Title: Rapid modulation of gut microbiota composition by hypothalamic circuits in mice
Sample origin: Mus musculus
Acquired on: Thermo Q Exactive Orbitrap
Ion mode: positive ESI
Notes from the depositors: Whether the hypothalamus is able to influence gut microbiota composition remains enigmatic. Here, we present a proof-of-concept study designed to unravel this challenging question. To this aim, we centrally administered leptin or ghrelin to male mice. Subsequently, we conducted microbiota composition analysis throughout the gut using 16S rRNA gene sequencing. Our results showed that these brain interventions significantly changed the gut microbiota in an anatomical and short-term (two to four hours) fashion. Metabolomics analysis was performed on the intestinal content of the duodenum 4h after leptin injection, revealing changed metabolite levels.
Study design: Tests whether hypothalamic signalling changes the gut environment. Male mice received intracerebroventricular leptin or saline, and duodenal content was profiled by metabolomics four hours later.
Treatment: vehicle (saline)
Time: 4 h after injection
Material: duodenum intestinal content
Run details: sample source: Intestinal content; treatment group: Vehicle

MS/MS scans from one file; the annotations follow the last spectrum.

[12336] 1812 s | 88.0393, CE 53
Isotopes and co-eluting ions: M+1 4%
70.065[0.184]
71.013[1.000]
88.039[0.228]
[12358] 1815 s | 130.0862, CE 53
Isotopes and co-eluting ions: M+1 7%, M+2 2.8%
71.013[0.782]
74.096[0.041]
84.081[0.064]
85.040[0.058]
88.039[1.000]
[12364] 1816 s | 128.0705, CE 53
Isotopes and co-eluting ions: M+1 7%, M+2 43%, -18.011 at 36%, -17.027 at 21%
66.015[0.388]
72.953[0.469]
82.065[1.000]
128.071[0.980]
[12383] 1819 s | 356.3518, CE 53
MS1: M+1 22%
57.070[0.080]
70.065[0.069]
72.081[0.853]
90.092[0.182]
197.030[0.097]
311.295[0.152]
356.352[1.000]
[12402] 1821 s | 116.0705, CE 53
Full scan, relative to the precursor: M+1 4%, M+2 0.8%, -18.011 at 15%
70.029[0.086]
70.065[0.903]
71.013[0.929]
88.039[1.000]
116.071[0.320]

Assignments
12336 (88.0393): The ion is C3H6NO2+.
Annotated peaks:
- m/z 71.013 C3H3O2+
- m/z 88.039 C3H6NO2+ precursor
12358 (130.0862): C6H12NO2+; most likely C6H11NO2 as [M+H]+. No structure assigned.
Ranked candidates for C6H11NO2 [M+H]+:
- CC(C)NC(=O)C=CO (in silico): 0.09
- 3-propoxyprop-2-enamide, CCCOC=CC(N)=O: 0.03
- 3-hydroxy-N-propylprop-2-enamide, CCCNC(=O)C=CO: 0.03
- none of these: 0.85
Annotated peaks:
- m/z 71.013 C3H3O2+
- m/z 74.096 C4H12N+
- m/z 84.081 C5H10N+
- m/z 88.039 C3H6NO2+
12364 (128.0705): The ion is C6H10NO2+. (p = 0.95).
Ranked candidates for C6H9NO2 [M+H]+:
- 2,3,4,5-tetrahydropyridine-2-carboxylic acid, O=C(O)C1CCCC=N1: 0.07
- 4-Methylene-proline, C=C1CNC(C(=O)O)C1: 0.04
- none of these: 0.89
Annotated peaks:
- m/z 82.065 C5H8N+
- m/z 128.071 C6H10NO2+ precursor
12383 (356.3518): C22H46NO2+; most likely C22H45NO2 as [M+H]+. No structure assigned. Likely class: Fatty Acyls. (p = 0.99).
Ranked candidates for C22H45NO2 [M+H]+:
- 2-(dimethylamino)ethyl octadecanoate, CCCCCCCCCCCCCCCCCC(=O)OCCN(C)C: 0.28
- 1-(dimethylamino)ethyl octadecanoate, CCCCCCCCCCCCCCCCCC(=O)OC(C)N(C)C: 0.04
- none of these: 0.68
Annotated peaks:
- m/z 57.070 C4H9+
- m/z 70.065 C4H8N+
- m/z 72.081 C4H10N+
- m/z 90.092 C4H12NO+
- m/z 311.295 C20H39O2+
- m/z 356.352 C22H46NO2+ precursor
12402 (116.0705): C5H10NO2+; most likely C5H9NO2 as [M+H]+. No structure assigned. (p = 0.97).
Annotated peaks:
- m/z 70.029 C3H4NO+
- m/z 70.065 C4H8N+
- m/z 71.013 C3H3O2+
- m/z 88.039 C3H6NO2+
- m/z 116.071 C5H10NO2+ precursor
